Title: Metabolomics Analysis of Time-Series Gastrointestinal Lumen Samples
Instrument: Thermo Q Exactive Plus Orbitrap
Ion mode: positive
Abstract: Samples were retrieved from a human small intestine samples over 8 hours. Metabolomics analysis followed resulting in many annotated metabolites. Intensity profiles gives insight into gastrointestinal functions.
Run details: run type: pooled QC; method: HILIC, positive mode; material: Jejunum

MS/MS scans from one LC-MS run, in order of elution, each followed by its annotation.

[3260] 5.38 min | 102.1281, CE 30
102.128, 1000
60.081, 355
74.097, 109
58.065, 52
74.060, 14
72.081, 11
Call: Composition C6H16N+; not identified further. Class: Organonitrogen compounds. Confidence 1.00.
Peak formulas, by exact mass: 58.065: C3H8N+ loss of C3H8; 60.081: C3H10N+ loss of C3H6; 74.097: C4H12N+ loss of C2H4; 102.128: C6H16N+ (precursor)

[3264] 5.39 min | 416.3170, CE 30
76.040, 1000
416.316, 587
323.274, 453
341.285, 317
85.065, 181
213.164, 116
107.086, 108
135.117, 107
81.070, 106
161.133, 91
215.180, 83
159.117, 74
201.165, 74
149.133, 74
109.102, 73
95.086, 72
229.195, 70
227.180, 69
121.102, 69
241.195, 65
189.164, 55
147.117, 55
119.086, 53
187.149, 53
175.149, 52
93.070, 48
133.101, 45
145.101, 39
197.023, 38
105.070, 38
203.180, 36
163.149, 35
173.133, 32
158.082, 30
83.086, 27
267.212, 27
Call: Composition C26H42NO3+; not identified further. Class: Steroids and steroid derivatives. Confidence 1.00.
Peak formulas, by exact mass: 76.040: C2H6NO2+; 81.070: C6H9+; 85.065: C5H9O+; 93.070: C7H9+; 95.086: C7H11+; 107.086: C8H11+; 109.102: C8H13+; 119.086: C9H11+; 121.102: C9H13+; 133.101: C10H13+; 135.117: C10H15+; 147.117: C11H15+; 149.133: C11H17+; 159.117: C12H15+; 161.133: C12H17+; 175.149: C13H19+; 187.149: C14H19+; 189.164: C14H21+; 201.165: C15H21+; 213.164: C16H21+; 215.180: C16H23+; 227.180: C17H23+; 229.195: C17H25+; 241.195: C18H25+; 323.274: C24H35+ loss of C2H7NO3; 341.285: C24H37O+ loss of C2H5NO2; 416.316: C26H42NO3+ (precursor)

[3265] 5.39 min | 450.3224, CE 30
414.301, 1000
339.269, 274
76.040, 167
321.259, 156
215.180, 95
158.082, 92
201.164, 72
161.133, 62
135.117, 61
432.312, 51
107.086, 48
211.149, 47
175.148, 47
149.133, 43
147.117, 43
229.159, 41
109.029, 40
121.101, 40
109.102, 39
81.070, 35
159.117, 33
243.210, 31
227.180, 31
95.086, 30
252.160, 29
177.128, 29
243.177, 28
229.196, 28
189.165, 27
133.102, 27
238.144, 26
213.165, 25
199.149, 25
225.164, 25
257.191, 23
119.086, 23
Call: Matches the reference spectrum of Glycoursodeoxycholic acid. Formula C26H43NO5, ion [M+H]+, structure CC(CCC(=O)NCC(=O)O)C1CCC2C3C(O)CC4CC(O)CCC4(C)C3CCC12C. The spectrum does not separate it from glycodeoxycholic acid (CC(CCC(=O)NCC(=O)O)C1CCC2C3CCC4CC(O)CCC4(C)C3CC(O)C12C). Class: Lipids and lipid-like molecules > Steroids and steroid derivatives.
Peak formulas, by exact mass: 76.040: C2H6NO2+; 81.070: C6H9+; 95.086: C7H11+; 107.086: C8H11+; 109.102: C8H13+; 119.086: C9H11+; 121.101: C9H13+; 133.102: C10H13+; 135.117: C10H15+; 147.117: C11H15+; 149.133: C11H17+; 158.082: C7H12NO3+; 159.117: C12H15+; 161.133: C12H17+; 175.148: C13H19+; 177.128: C12H17O+; 189.165: C14H21+; 199.149: C15H19+; 201.164: C15H21+; 211.149: C16H19+; 213.165: C16H21+; 215.180: C16H23+; 227.180: C17H23+; 229.159: C16H21O+; 229.196: C17H25+; 238.144: C13H20NO3+; 252.160: C14H22NO3+; 257.191: C18H25O+; 321.259: C24H33+; 339.269: C24H35O+; 414.301: C26H40NO3+ loss of 2 H2O; 432.312: C26H42NO4+ loss of H2O

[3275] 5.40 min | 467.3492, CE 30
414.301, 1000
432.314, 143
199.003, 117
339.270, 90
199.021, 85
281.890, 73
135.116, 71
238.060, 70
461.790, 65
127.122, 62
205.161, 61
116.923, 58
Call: [M+NH4]+ of C26H43NO5: glycodeoxycholic acid, CC(CCC(=O)NCC(=O)O)C1CCC2C3CCC4CC(O)CCC4(C)C3CC(O)C12C, or an isomer much like it. Class: Steroids and steroid derivatives. Confidence 1.00.
Peak formulas, by exact mass: 127.122: C7H15N2+; 135.116: C10H15+; 339.270: C24H35O+; 414.301: C26H40NO3+ loss of 2 H2O + NH3
Ranked candidates for C26H43NO5 [M+NH4]+: glycodeoxycholic acid, CC(CCC(=O)NCC(=O)O)C1CCC2C3CCC4CC(O)CCC4(C)C3CC(O)C12C (0.42); Glycohyodeoxycholic acid, CC(CCC(=O)NCC(=O)O)C1CCC2C3CC(O)C4CC(O)CCC4(C)C3CCC12C (0.04); none of these (0.54)

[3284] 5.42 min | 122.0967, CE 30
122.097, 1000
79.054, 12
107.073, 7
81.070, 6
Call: Composition C8H12N+; not identified further. Confidence 1.00.
Peak formulas, by exact mass: 79.054: C6H7+ loss of C2H5N; 81.070: C6H9+ loss of C2H3N; 107.073: C7H9N+•; 122.097: C8H12N+ (precursor)

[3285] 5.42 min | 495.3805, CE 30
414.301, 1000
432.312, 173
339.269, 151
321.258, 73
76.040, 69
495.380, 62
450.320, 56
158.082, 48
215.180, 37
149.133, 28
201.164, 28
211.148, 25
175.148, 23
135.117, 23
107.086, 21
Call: Likely formula C28H47NO5 ([M+NH4]+, ion C28H51N2O5+). Class: Steroids and steroid derivatives. Confidence 0.74.
Peak formulas, by exact mass: 76.040: C2H6NO2+; 158.082: C7H12NO3+; 414.301: C26H40NO3+ loss of C2H11NO2; 432.312: C26H42NO4+ loss of C2H9NO; 495.380: C28H51N2O5+ (precursor)
Ranked candidates for C28H47NO5 [M+NH4]+: CCOC(=O)CNC(=O)CCC(C)C1CCC2C3CCC4CC(O)CCC4(C)C3CC(O)C12C (0.06); CCOC(=O)CNC(=O)CCC(C)C1CCC2C3C(O)CC4CC(O)CCC4(C)C3CCC12C (0.06); CCOC1CCC2(C)C(C1)CC(O)C1C2CCC2(C)C(C(C)CCC(=O)NCC(=O)O)CCC12 (in silico) (0.03); none of these (0.85)

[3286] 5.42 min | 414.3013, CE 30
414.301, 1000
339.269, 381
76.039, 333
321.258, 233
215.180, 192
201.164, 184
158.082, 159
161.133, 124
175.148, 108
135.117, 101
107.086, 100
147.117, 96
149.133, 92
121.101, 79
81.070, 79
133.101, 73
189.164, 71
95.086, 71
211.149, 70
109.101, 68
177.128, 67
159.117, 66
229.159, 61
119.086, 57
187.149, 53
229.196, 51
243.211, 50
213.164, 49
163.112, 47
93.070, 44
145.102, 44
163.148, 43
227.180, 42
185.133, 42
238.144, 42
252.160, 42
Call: Composition C26H40NO3+; not identified further. Class: Steroids and steroid derivatives. Possibly formed in the source. Confidence 1.00.
Peak formulas, by exact mass: 76.039: C2H6NO2+; 81.070: C6H9+; 93.070: C7H9+; 95.086: C7H11+; 107.086: C8H11+; 109.101: C8H13+; 119.086: C9H11+; 121.101: C9H13+; 133.101: C10H13+; 135.117: C10H15+; 145.102: C11H13+; 147.117: C11H15+; 149.133: C11H17+; 158.082: C7H12NO3+; 159.117: C12H15+; 161.133: C12H17+; 163.112: C11H15O+; 163.148: C12H19+; 175.148: C13H19+; 177.128: C12H17O+; 185.133: C14H17+; 187.149: C14H19+; 189.164: C14H21+; 201.164: C15H21+; 211.149: C16H19+; 213.164: C16H21+; 215.180: C16H23+; 227.180: C17H23+; 229.159: C16H21O+; 229.196: C17H25+; 238.144: C13H20NO3+; 243.211: C18H27+; 252.160: C14H22NO3+; 321.258: C24H33+ loss of C2H7NO3; 339.269: C24H35O+ loss of C2H5NO2; 414.301: C26H40NO3+ (precursor)

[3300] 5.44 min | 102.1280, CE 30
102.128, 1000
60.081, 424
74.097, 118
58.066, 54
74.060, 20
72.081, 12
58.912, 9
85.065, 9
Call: Composition C6H16N+; not identified further. Class: Organonitrogen compounds. Confidence 1.00.
Peak formulas, by exact mass: 58.066: C3H8N+ loss of C3H8; 60.081: C3H10N+ loss of C3H6; 74.097: C4H12N+ loss of C2H4; 102.128: C6H16N+ (precursor)

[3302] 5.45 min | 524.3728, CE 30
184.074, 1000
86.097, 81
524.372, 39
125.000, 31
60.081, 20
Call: Composition C26H55NO7P+; not identified further. Class: Glycerophospholipids. Confidence 1.00.
Peak formulas, by exact mass: 86.097: C5H12N+; 184.074: C5H15NO4P+; 524.372: C26H55NO7P+ (precursor)

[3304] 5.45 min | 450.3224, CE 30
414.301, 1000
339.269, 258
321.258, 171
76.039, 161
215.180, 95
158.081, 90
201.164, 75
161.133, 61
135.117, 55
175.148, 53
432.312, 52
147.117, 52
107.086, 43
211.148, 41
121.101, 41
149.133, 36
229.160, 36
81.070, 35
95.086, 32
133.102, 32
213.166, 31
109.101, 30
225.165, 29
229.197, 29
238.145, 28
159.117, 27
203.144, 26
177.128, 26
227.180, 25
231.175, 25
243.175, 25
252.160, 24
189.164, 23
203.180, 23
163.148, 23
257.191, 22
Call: [M+H]+ of Glycoursodeoxycholic acid (C26H43NO5); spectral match. CC(CCC(=O)NCC(=O)O)C1CCC2C3C(O)CC4CC(O)CCC4(C)C3CCC12C Ambiguous: glycodeoxycholic acid (CC(CCC(=O)NCC(=O)O)C1CCC2C3CCC4CC(O)CCC4(C)C3CC(O)C12C) fits too. Class: Lipids and lipid-like molecules / Steroids and steroid derivatives.
Peak formulas, by exact mass: 76.039: C2H6NO2+; 81.070: C6H9+; 95.086: C7H11+; 107.086: C8H11+; 109.101: C8H13+; 121.101: C9H13+; 133.102: C10H13+; 135.117: C10H15+; 147.117: C11H15+; 149.133: C11H17+; 158.081: C7H12NO3+; 159.117: C12H15+; 161.133: C12H17+; 163.148: C12H19+; 175.148: C13H19+; 177.128: C12H17O+; 189.164: C14H21+; 201.164: C15H21+; 203.180: C15H23+; 211.148: C16H19+; 215.180: C16H23+; 227.180: C17H23+; 229.160: C16H21O+; 238.145: C13H20NO3+; 252.160: C14H22NO3+; 257.191: C18H25O+; 321.258: C24H33+; 339.269: C24H35O+; 414.301: C26H40NO3+ loss of 2 H2O; 432.312: C26H42NO4+ loss of H2O

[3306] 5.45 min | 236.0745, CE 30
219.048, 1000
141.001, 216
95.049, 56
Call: C12H10O2S, seen as [M+NH4]+; assigned to Diphenylsulfone, O=S(=O)(c1ccccc1)c1ccccc1. Class: Benzene and substituted derivatives. Confidence 0.95.
Peak formulas, by exact mass: 95.049: C6H7O+; 141.001: C6H5O2S+ loss of C6H9N; 219.048: C12H11O2S+ loss of NH3
Ranked candidates for C12H10O2S [M+NH4]+: Diphenylsulfone, O=S(=O)(c1ccccc1)c1ccccc1 (0.95); none of these (0.05)

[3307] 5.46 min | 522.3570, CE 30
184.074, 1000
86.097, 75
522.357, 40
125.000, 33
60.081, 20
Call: Composition C26H53NO7P+; not identified further. Class: Glycerophospholipids. Confidence 1.00.
Peak formulas, by exact mass: 86.097: C5H12N+; 184.074: C5H15NO4P+; 522.357: C26H53NO7P+ (precursor)

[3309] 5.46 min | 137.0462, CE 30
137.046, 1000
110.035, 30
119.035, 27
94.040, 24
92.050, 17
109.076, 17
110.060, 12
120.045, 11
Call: Likely formula C5H4N4O ([M+H]+, ion C5H5N4O+). Confidence 0.96.
Peak formulas, by exact mass: 94.040: C4H4N3+ loss of HNCO; 110.035: C4H4N3O+ loss of HCN; 119.035: C5H3N4+ loss of H2O; 137.046: C5H5N4O+ (precursor)
Ranked candidates for C5H4N4O [M+H]+: Hypoxanthine, Oc1ncnc2nc[nH]c12 (0.35); Allopurinol, Oc1ncnc2n[nH]cc12 (0.08); 9-hydroxypurine, On1cnc2cncnc21 (0.04); none of these (0.53)

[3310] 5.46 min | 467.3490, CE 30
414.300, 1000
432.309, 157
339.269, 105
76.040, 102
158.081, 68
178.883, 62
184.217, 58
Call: [M+NH4]+ of C26H43NO5: Glycoursodeoxycholic acid, CC(CCC(=O)NCC(=O)O)C1CCC2C3C(O)CC4CC(O)CCC4(C)C3CCC12C, or an isomer much like it. Class: Steroids and steroid derivatives. Confidence 0.93.
Peak formulas, by exact mass: 76.040: C2H6NO2+; 158.081: C7H12NO3+; 339.269: C24H35O+; 414.300: C26H40NO3+ loss of 2 H2O + NH3
Ranked candidates for C26H43NO5 [M+NH4]+: Glycohyodeoxycholic acid, CC(CCC(=O)NCC(=O)O)C1CCC2C3CC(O)C4CC(O)CCC4(C)C3CCC12C (0.10); Glycoursodeoxycholic acid, CC(CCC(=O)NCC(=O)O)C1CCC2C3C(O)CC4CC(O)CCC4(C)C3CCC12C (0.09); glycodeoxycholic acid, CC(CCC(=O)NCC(=O)O)C1CCC2C3CCC4CC(O)CCC4(C)C3CC(O)C12C (0.07); none of these (0.74)

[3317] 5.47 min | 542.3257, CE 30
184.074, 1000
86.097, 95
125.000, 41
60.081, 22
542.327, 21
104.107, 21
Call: LPC 20:5, C28H48NO7P, [M+H]+; lysophosphatidylcholine by its class-specific fragments.
Peak formulas, by exact mass: 86.097: C5H12N+; 125.000: C2H6O4P+; 184.074: C5H15NO4P+; 542.327: C28H49NO7P+ (precursor)

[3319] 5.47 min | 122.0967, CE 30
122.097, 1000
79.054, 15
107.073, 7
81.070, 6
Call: Composition C8H12N+; not identified further. Confidence 1.00.
Peak formulas, by exact mass: 79.054: C6H7+ loss of C2H5N; 81.070: C6H9+ loss of C2H3N; 107.073: C7H9N+•; 122.097: C8H12N+ (precursor)

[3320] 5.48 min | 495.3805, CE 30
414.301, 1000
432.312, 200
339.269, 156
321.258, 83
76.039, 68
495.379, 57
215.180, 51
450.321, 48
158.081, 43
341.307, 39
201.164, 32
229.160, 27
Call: Likely formula C28H47NO5 ([M+NH4]+, ion C28H51N2O5+). Class: Steroids and steroid derivatives. Confidence 0.74.
Peak formulas, by exact mass: 76.039: C2H6NO2+; 158.081: C7H12NO3+; 215.180: C16H23+; 414.301: C26H40NO3+ loss of C2H11NO2; 432.312: C26H42NO4+ loss of C2H9NO; 450.321: C26H44NO5+ loss of C2H7N; 495.379: C28H51N2O5+ (precursor)
Ranked candidates for C28H47NO5 [M+NH4]+: CCOC(=O)CNC(=O)CCC(C)C1CCC2C3CCC4CC(O)CCC4(C)C3CC(O)C12C (0.06); CCOC(=O)CNC(=O)CCC(C)C1CCC2C3C(O)CC4CC(O)CCC4(C)C3CCC12C (0.06); CCOC1CCC2(C)C(C1)CC(O)C1C2CCC2(C)C(C(C)CCC(=O)NCC(=O)O)CCC12 (in silico) (0.03); none of these (0.85)

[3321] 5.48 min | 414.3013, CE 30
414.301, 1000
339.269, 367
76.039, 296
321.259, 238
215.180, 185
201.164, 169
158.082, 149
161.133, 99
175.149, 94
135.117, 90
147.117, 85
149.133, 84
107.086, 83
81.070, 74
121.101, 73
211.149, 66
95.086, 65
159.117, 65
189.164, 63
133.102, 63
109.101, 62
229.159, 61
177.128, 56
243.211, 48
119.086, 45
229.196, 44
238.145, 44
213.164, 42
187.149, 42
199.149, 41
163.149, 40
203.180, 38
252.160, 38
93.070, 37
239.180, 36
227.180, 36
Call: Composition C26H40NO3+; not identified further. Class: Steroids and steroid derivatives. Possibly formed in the source. Confidence 1.00.
Peak formulas, by exact mass: 76.039: C2H6NO2+; 81.070: C6H9+; 93.070: C7H9+; 95.086: C7H11+; 107.086: C8H11+; 109.101: C8H13+; 119.086: C9H11+; 121.101: C9H13+; 133.102: C10H13+; 135.117: C10H15+; 147.117: C11H15+; 149.133: C11H17+; 158.082: C7H12NO3+; 159.117: C12H15+; 161.133: C12H17+; 163.149: C12H19+; 175.149: C13H19+; 177.128: C12H17O+; 187.149: C14H19+; 189.164: C14H21+; 199.149: C15H19+; 201.164: C15H21+; 203.180: C15H23+; 211.149: C16H19+; 213.164: C16H21+; 215.180: C16H23+; 227.180: C17H23+; 229.159: C16H21O+; 229.196: C17H25+; 238.145: C13H20NO3+; 239.180: C18H23+; 243.211: C18H27+; 252.160: C14H22NO3+; 321.259: C24H33+ loss of C2H7NO3; 339.269: C24H35O+ loss of C2H5NO2; 414.301: C26H40NO3+ (precursor)
